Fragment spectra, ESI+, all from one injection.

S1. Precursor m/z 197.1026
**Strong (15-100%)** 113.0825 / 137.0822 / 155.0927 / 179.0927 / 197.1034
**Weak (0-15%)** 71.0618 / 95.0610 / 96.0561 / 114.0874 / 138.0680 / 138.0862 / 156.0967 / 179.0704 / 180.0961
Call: Ion C8H13N4O2+, likely [M+H]+ of C8H12N4O2; structure open. Confidence 0.99. tR 12.0 min.
Assigned peaks: 71.0618 C3H7N2+ | 95.0610 C5H7N2+ | 96.0561 C4H6N3+ | 113.0825 C4H9N4+ (C4H4O2 lost) | 137.0822 C6H9N4+ (C2H4O2 lost) | 155.0927 C6H11N4O+ (C2H2O lost) | 179.0927 C8H11N4O+ (H2O lost) | 197.1034 C8H13N4O2+ precursor

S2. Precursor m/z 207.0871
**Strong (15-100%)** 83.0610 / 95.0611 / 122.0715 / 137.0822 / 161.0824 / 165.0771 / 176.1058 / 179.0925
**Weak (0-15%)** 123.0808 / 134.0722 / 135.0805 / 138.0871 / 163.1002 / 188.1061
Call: Composition C9H11N4O2+; not identified further. Confidence 0.91. tR 12.1 min.
Assigned peaks: 83.0610 C4H7N2+ | 95.0611 C5H7N2+ | 122.0715 C6H8N3+ (C3H3NO2 lost) | 134.0722 C7H8N3+ (C2H3NO2 lost) | 137.0822 C6H9N4+ (C3H2O2 lost) | 161.0824 C8H9N4+ (CH2O2 lost) | 165.0771 C7H9N4O+ (C2H2O lost) | 179.0925 C8H11N4O+ (CO lost)

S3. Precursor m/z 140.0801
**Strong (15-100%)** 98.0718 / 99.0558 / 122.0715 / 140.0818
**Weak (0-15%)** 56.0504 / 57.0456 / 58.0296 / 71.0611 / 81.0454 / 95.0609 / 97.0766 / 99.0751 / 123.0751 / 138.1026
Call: Ion C6H10N3O+, likely [M+H]+ of C6H9N3O; structure open. Class: Organonitrogen compounds. Confidence 0.94. tR 12.0 min.
Assigned peaks: 56.0504 C3H6N+ (C3H4N2O lost) | 57.0456 C2H5N2+ (C4H5NO lost) | 58.0296 C2H4NO+ (C4H6N2 lost) | 81.0454 C4H5N2+ (C2H5NO lost) | 95.0609 C5H7N2+ (CH3NO lost) | 97.0766 C5H9N2+ (HNCO lost) | 98.0718 C4H8N3+ (C2H2O lost) | 99.0558 C4H7N2O+ (C2H3N lost) | 122.0715 C6H8N3+ (H2O lost) | 140.0818 C6H10N3O+ precursor

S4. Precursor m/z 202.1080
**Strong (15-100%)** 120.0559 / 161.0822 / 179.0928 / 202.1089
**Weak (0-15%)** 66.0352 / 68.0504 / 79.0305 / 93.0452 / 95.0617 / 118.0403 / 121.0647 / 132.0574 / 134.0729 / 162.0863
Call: Composition C10H12N5+; not identified further. Confidence 1.00. tR 12.0 min.
Assigned peaks: 93.0452 C5H5N2+ | 120.0559 C6H6N3+ (C4H6N2 lost) | 161.0822 C8H9N4+ (C2H3N lost) | 202.1089 C10H12N5+ precursor

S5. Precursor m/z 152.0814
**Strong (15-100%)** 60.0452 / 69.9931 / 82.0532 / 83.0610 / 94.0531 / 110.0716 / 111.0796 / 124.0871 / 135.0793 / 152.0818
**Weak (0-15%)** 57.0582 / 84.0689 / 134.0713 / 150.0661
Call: Ion formula probably C7H10N3O+. Confidence 0.80. tR 12.2 min.
Assigned peaks: 60.0452 C2H6NO+ (C5H4N2 lost) | 83.0610 C4H7N2+ (C3H3NO lost) | 110.0716 C5H8N3+ (C2H2O lost) | 124.0871 C6H10N3+ (CO lost) | 134.0713 C7H8N3+ (H2O lost) | 152.0818 C7H10N3O+ precursor

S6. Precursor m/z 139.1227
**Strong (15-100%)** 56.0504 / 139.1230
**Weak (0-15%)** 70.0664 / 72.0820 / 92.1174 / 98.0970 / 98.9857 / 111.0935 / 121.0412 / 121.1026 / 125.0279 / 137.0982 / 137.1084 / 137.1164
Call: Composition C8H15N2+; not identified further. Confidence 0.97. tR 11.9 min.
Assigned peaks: 56.0504 C3H6N+ (C5H9N lost) | 70.0664 C4H8N+ (C4H7N lost) | 72.0820 C4H10N+ (C4H5N lost) | 98.0970 C6H12N+ (C2H3N lost) | 111.0935 C6H11N2+ (C2H4 lost) | 139.1230 C8H15N2+ precursor

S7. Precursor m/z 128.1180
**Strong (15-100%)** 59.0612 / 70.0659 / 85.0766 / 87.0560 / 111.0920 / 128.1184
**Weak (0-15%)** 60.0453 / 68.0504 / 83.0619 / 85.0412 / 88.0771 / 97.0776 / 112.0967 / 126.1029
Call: Composition C6H14N3+; not identified further. Confidence 1.00. tR 12.0 min.
Structure candidates for C6H13N3 [M+H]+, most likely first: 10% 2-(2-methyl-4,5-dihydroimidazol-1-yl)ethanamine, CC1=NCCN1CCN | 90% something else
Assigned peaks: 59.0612 C2H7N2+ (C4H7N lost) | 68.0504 C4H6N+ (C2H8N2 lost) | 70.0659 C4H8N+ (C2H6N2 lost) | 83.0619 C4H7N2+ (C2H7N lost) | 85.0766 C4H9N2+ (C2H5N lost) | 97.0776 C5H9N2+ (CH5N lost) | 111.0920 C6H11N2+ (NH3 lost) | 128.1184 C6H14N3+ precursor

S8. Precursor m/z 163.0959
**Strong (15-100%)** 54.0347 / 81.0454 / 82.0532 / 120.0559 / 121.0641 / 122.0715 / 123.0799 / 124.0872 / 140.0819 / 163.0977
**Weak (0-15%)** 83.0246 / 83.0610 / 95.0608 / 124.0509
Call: Composition C8H11N4+; not identified further. Confidence 1.00. tR 12.0 min.
Assigned peaks: 54.0347 C3H4N+ | 81.0454 C4H5N2+ (C4H6N2 lost) | 83.0610 C4H7N2+ (C4H4N2 lost) | 95.0608 C5H7N2+ (C3H4N2 lost) | 120.0559 C6H6N3+ (C2H5N lost) | 122.0715 C6H8N3+ (C2H3N lost) | 124.0872 C6H10N3+ (C2HN lost) | 163.0977 C8H11N4+ precursor

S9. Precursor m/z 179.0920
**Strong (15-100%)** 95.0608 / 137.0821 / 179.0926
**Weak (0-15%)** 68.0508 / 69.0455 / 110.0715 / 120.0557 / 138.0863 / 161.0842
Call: Ion C8H11N4O+, likely [M+H]+ of C8H10N4O; structure open. Confidence 0.91. tR 12.4 min.
Assigned peaks: 68.0508 C4H6N+ | 95.0608 C5H7N2+ (C3H4N2O lost) | 120.0557 C6H6N3+ (C2H5NO lost) | 137.0821 C6H9N4+ (C2H2O lost) | 161.0842 C8H9N4+ (H2O lost) | 179.0926 C8H11N4O+ precursor

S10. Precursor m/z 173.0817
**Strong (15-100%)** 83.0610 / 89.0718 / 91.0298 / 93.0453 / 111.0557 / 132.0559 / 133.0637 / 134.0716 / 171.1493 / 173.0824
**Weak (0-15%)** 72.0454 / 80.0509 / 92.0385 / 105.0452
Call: Composition C9H9N4+; not identified further. This ion alone may not settle the call. Confidence 0.94. tR 12.1 min.
Assigned peaks: 80.0509 C5H6N+ (C4H3N3 lost) | 91.0298 C5H3N2+ (C4H6N2 lost) | 93.0453 C5H5N2+ (C4H4N2 lost) | 105.0452 C6H5N2+ (C3H4N2 lost) | 132.0559 C7H6N3+ (C2H3N lost) | 134.0716 C7H8N3+ (C2HN lost) | 173.0824 C9H9N4+ precursor

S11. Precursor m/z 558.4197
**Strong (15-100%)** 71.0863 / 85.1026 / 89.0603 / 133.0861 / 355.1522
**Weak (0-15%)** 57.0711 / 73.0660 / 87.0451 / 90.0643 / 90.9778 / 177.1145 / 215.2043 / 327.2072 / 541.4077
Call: Ion C27H60NO10+, likely [M+NH4]+ of C27H56O10; structure open. Confidence 0.98. tR 11.8 min.
Structure candidates for C27H56O10 [M+NH4]+, most likely first: 46% CCCCCCCCCOCCOCCOCCOCCOCCOCCOCCOCCOCCO | 54% something else
Assigned peaks: 57.0711 C4H9+ | 71.0863 C5H11+ | 73.0660 C4H9O+ | 85.1026 C6H13+ | 87.0451 C4H7O2+ | 89.0603 C4H9O2+ | 133.0861 C6H13O3+ | 177.1145 C8H17O4+

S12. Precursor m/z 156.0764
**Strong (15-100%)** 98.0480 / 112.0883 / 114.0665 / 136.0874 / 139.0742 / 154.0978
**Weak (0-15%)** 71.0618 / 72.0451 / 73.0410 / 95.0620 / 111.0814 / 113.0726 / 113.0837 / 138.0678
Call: Ion C6H10N3O2+, likely [M+H]+ of C6H9N3O2; structure open. Confidence 0.90. tR 12.1 min.
Assigned peaks: 71.0618 C3H7N2+ (C3H3NO2 lost) | 72.0451 C3H6NO+ (C3H4N2O lost) | 73.0410 C2H5N2O+ (C4H5NO lost) | 95.0620 C5H7N2+ (CH3NO2 lost) | 112.0883 C5H10N3+ (CO2 lost) | 113.0726 C5H9N2O+ (HNCO lost) | 114.0665 C4H8N3O+ (C2H2O lost) | 138.0678 C6H8N3O+ (H2O lost)

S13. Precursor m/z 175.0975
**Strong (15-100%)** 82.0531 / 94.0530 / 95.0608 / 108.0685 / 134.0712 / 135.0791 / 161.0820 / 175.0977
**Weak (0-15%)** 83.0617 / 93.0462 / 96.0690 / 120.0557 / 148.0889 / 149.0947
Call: Ion formula probably C9H11N4+. Confidence 0.81. tR 12.3 min.
Assigned peaks: 83.0617 C4H7N2+ (C5H4N2 lost) | 93.0462 C5H5N2+ (C4H6N2 lost) | 95.0608 C5H7N2+ (C4H4N2 lost) | 120.0557 C6H6N3+ (C3H5N lost) | 134.0712 C7H8N3+ (C2H3N lost) | 161.0820 C8H9N4+ (CH2 lost) | 175.0977 C9H11N4+ precursor

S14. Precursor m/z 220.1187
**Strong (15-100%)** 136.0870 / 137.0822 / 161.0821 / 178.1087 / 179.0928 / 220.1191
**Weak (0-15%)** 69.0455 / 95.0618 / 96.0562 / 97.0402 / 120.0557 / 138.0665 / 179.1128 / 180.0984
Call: Composition C10H14N5O+; not identified further. Confidence 0.99. tR 12.0 min.
Assigned peaks: 69.0455 C3H5N2+ | 95.0618 C5H7N2+ | 96.0562 C4H6N3+ | 97.0402 C4H5N2O+ | 120.0557 C6H6N3+ | 136.0870 C7H10N3+ (C3H4N2O lost) | 137.0822 C6H9N4+ (C4H5NO lost) | 138.0665 C6H8N3O+ (C4H6N2 lost) | 161.0821 C8H9N4+ (C2H5NO lost) | 178.1087 C8H12N5+ (C2H2O lost) | 179.0928 C8H11N4O+ (C2H3N lost) | 220.1191 C10H14N5O+ precursor

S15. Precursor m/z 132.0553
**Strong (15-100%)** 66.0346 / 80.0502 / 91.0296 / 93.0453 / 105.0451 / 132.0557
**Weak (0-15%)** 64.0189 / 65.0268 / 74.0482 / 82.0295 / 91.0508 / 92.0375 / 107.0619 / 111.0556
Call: Composition C7H6N3+; not identified further. Confidence 1.00. tR 12.1 min.
Assigned peaks: 64.0189 C4H2N+ (C3H4N2 lost) | 66.0346 C4H4N+ (C3H2N2 lost) | 91.0296 C5H3N2+ (C2H3N lost) | 93.0453 C5H5N2+ (C2HN lost) | 105.0451 C6H5N2+ (HCN lost) | 132.0557 C7H6N3+ precursor

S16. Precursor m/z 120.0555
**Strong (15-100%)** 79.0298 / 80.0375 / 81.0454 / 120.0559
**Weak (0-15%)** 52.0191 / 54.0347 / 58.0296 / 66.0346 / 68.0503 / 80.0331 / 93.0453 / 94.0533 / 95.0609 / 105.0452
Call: Composition C6H6N3+; not identified further. Confidence 1.00. tR 12.0 min.
Assigned peaks: 52.0191 C3H2N+ (C3H4N2 lost) | 54.0347 C3H4N+ (C3H2N2 lost) | 79.0298 C4H3N2+ (C2H3N lost) | 81.0454 C4H5N2+ (C2HN lost) | 93.0453 C5H5N2+ (HCN lost) | 120.0559 C6H6N3+ precursor

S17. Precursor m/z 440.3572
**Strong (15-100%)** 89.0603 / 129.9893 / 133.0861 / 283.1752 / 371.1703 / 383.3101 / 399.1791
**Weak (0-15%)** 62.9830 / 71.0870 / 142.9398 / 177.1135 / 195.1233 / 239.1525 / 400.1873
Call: Ion C22H50NO7+, likely [M+NH4]+ of C22H46O7; structure open. Class: Organooxygen compounds. Confidence 0.96. tR 12.0 min.
Structure candidates for C22H46O7 [M+NH4]+, most likely first: 10% CCCCCCCCC(C)OCCOCCOCCOCCOCCOCCO (in silico) | 8% CCCCCC(CCCC)OCCOCCOCCOCCOCCOCCO | 6% CCCCCCC(CCC)OCCOCCOCCOCCOCCOCCO | 4% CCCCCCCCCCOCCOCCOCCOCCOCCOCCO | 4% CCCCCCCC(CC)OCCOCCOCCOCCOCCOCCO (in silico) | 68% something else
Assigned peaks: 71.0870 C5H11+ | 89.0603 C4H9O2+ | 133.0861 C6H13O3+ | 177.1135 C8H17O4+ | 195.1233 C8H19O5+ | 283.1752 C12H27O7+

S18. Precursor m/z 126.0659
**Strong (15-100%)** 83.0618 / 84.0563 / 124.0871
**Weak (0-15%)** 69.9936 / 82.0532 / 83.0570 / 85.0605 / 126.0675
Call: Ion C5H8N3O+, likely [M+H]+ of C5H7N3O; structure open. Confidence 0.94. tR 12.4 min.
Assigned peaks: 83.0618 C4H7N2+ (HNCO lost) | 84.0563 C3H6N3+ (C2H2O lost) | 126.0675 C5H8N3O+ precursor

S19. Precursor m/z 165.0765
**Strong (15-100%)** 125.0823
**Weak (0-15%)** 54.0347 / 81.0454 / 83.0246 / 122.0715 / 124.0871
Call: Ion formula probably C7H9N4O+. Possibly formed in the source. Confidence 0.55. tR 12.3 min.
Assigned peaks: 83.0246 C3H3N2O+ (C4H6N2 lost)

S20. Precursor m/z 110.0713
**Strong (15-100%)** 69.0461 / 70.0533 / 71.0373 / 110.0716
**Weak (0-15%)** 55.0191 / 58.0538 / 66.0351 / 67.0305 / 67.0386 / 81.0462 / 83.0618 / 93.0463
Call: Ion C5H8N3+, likely [M+H]+ of C5H7N3; structure open. Confidence 0.93. tR 12.4 min.
Assigned peaks: 67.0305 C3H3N2+ (C2H5N lost) | 69.0461 C3H5N2+ (C2H3N lost) | 81.0462 C4H5N2+ (CH3N lost) | 83.0618 C4H7N2+ (HCN lost) | 93.0463 C5H5N2+ (NH3 lost) | 110.0716 C5H8N3+ precursor

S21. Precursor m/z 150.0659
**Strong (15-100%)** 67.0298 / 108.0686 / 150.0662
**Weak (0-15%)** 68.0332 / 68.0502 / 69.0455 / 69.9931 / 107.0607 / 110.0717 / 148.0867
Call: Composition C7H8N3O+; not identified further. Confidence 0.95. tR 12.1 min.
Assigned peaks: 67.0298 C3H3N2+ (C4H5NO lost) | 68.0502 C4H6N+ (C3H2N2O lost) | 107.0607 C6H7N2+ (HNCO lost) | 150.0662 C7H8N3O+ precursor

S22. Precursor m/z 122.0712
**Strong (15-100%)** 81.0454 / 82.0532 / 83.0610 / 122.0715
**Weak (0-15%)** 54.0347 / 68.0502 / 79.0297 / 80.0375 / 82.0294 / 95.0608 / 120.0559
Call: Composition C6H8N3+; not identified further. Confidence 1.00. tR 12.0 min.
Assigned peaks: 54.0347 C3H4N+ (C3H4N2 lost) | 79.0297 C4H3N2+ (C2H5N lost) | 81.0454 C4H5N2+ (C2H3N lost) | 83.0610 C4H7N2+ (C2HN lost) | 95.0608 C5H7N2+ (HCN lost) | 122.0715 C6H8N3+ precursor

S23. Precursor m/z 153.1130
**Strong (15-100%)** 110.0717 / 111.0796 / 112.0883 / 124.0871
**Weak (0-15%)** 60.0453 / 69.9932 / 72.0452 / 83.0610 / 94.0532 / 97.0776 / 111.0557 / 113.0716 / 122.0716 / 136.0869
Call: Ion formula probably C7H13N4+. Confidence 0.73. tR 12.0 min.
Assigned peaks: 83.0610 C4H7N2+ (C3H6N2 lost) | 97.0776 C5H9N2+ (C2H4N2 lost) | 110.0717 C5H8N3+ (C2H5N lost) | 112.0883 C5H10N3+ (C2H3N lost) | 122.0716 C6H8N3+ (CH5N lost) | 124.0871 C6H10N3+ (CH3N lost) | 136.0869 C7H10N3+ (NH3 lost)

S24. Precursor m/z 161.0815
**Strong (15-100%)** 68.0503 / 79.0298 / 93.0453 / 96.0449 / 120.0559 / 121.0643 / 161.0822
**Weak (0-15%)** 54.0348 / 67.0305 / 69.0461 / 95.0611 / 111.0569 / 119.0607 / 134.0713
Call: Composition C8H9N4+; not identified further. Confidence 1.00. tR 12.4 min.
Assigned peaks: 54.0348 C3H4N+ | 67.0305 C3H3N2+ (C5H6N2 lost) | 68.0503 C4H6N+ (C4H3N3 lost) | 69.0461 C3H5N2+ (C5H4N2 lost) | 79.0298 C4H3N2+ (C4H6N2 lost) | 93.0453 C5H5N2+ (C3H4N2 lost) | 95.0611 C5H7N2+ (C3H2N2 lost) | 119.0607 C7H7N2+ (CH2N2 lost) | 120.0559 C6H6N3+ (C2H3N lost) | 134.0713 C7H8N3+ (HCN lost) | 161.0822 C8H9N4+ precursor

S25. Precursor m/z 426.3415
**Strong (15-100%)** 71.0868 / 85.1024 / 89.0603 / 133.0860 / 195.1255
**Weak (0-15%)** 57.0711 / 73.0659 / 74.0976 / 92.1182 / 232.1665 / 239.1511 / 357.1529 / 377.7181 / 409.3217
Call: Composition C21H48NO7+; not identified further. Class: Organooxygen compounds. Confidence 0.98. tR 11.8 min.
Assigned peaks: 57.0711 C4H9+ | 71.0868 C5H11+ | 73.0659 C4H9O+ | 85.1024 C6H13+ | 89.0603 C4H9O2+ | 133.0860 C6H13O3+ | 239.1511 C10H23O6+

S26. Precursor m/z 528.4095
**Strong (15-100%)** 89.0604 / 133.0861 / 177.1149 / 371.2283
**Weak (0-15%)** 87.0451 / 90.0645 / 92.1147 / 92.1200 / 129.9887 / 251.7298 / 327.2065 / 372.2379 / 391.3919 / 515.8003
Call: Ion C26H58NO9+, likely [M+NH4]+ of C26H54O9; structure open. Confidence 0.99. tR 12.0 min.
Structure candidates for C26H54O9 [M+NH4]+, most likely first: 12% CCCCCCCCCCOCCOCCOCCOCCOCCOCCOCCOCCO | 7% CCCCCCC(CCC)OCCOCCOCCOCCOCCOCCOCCOCCO | 4% CCCCCCCCC(C)OCCOCCOCCOCCOCCOCCOCCOCCO (in silico) | 77% something else
Assigned peaks: 87.0451 C4H7O2+ | 89.0604 C4H9O2+ | 133.0861 C6H13O3+ | 371.2283 C16H35O9+

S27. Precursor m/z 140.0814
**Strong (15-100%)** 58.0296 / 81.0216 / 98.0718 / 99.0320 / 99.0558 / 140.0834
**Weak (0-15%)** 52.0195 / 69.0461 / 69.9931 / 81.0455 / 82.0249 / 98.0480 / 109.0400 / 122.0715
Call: Ion C6H10N3O+, likely [M+H]+ of C6H9N3O; structure open. Confidence 0.93. tR 12.4 min.
Assigned peaks: 58.0296 C2H4NO+ (C4H6N2 lost) | 69.0461 C3H5N2+ (C3H5NO lost) | 81.0455 C4H5N2+ (C2H5NO lost) | 98.0718 C4H8N3+ (C2H2O lost) | 99.0558 C4H7N2O+ (C2H3N lost) | 109.0400 C5H5N2O+ (CH5N lost) | 122.0715 C6H8N3+ (H2O lost) | 140.0834 C6H10N3O+ precursor

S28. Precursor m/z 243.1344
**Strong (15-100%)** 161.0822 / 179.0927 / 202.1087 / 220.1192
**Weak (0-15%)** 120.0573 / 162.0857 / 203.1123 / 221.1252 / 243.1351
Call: Composition C12H15N6+; not identified further. This ion alone may not settle the call. Confidence 0.95. tR 12.2 min.
Assigned peaks: 120.0573 C6H6N3+ | 161.0822 C8H9N4+ (C4H6N2 lost) | 202.1087 C10H12N5+ (C2H3N lost) | 243.1351 C12H15N6+ precursor

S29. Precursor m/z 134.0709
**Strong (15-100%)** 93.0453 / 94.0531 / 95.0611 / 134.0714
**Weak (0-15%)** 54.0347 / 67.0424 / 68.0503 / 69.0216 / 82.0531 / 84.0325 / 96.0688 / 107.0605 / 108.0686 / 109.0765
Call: Composition C7H8N3+; not identified further. Confidence 1.00. tR 12.0 min.
Assigned peaks: 54.0347 C3H4N+ (C4H4N2 lost) | 93.0453 C5H5N2+ (C2H3N lost) | 95.0611 C5H7N2+ (C2HN lost) | 134.0714 C7H8N3+ precursor

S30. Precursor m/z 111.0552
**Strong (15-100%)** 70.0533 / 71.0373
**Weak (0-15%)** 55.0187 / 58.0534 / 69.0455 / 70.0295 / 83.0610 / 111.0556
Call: Composition C5H7N2O+; not identified further. Confidence 0.96. tR 12.3 min.
Assigned peaks: 55.0187 C3H3O+ (C2H4N2 lost) | 69.0455 C3H5N2+ (C2H2O lost) | 83.0610 C4H7N2+ (CO lost) | 111.0556 C5H7N2O+ precursor

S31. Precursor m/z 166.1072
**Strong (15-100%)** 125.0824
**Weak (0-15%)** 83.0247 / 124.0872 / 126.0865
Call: Composition C7H12N5+; not identified further. Confidence 1.00. tR 12.2 min.
Assigned peaks: 124.0872 C6H10N3+ (CH2N2 lost) | 125.0824 C5H9N4+ (C2H3N lost)

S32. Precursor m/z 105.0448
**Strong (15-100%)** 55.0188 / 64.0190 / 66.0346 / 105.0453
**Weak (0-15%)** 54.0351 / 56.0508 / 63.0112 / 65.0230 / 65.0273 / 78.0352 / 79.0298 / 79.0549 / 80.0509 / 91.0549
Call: Ion formula probably C6H5N2+. Confidence 0.75. tR 12.3 min.
Assigned peaks: 64.0190 C4H2N+ (C2H3N lost) | 66.0346 C4H4N+ (C2HN lost) | 79.0298 C4H3N2+ (C2H2 lost) | 105.0453 C6H5N2+ precursor

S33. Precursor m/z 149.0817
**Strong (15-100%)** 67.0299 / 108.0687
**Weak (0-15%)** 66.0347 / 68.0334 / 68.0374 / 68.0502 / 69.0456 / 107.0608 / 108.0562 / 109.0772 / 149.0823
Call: Composition C7H9N4+; not identified further. Confidence 1.00. tR 12.0 min.
Assigned peaks: 66.0347 C4H4N+ (C3H5N3 lost) | 67.0299 C3H3N2+ (C4H6N2 lost) | 68.0502 C4H6N+ (C3H3N3 lost) | 107.0608 C6H7N2+ (CH2N2 lost) | 108.0562 C5H6N3+ (C2H3N lost) | 109.0772 C6H9N2+ (CN2 lost) | 149.0823 C7H9N4+ precursor

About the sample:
Source given for the study: Law enforcement seizures, Powder
Study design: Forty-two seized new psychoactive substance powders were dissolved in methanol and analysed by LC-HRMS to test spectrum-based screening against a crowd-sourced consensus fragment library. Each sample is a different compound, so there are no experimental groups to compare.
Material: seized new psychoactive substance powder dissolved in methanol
Extract: methanol
Project: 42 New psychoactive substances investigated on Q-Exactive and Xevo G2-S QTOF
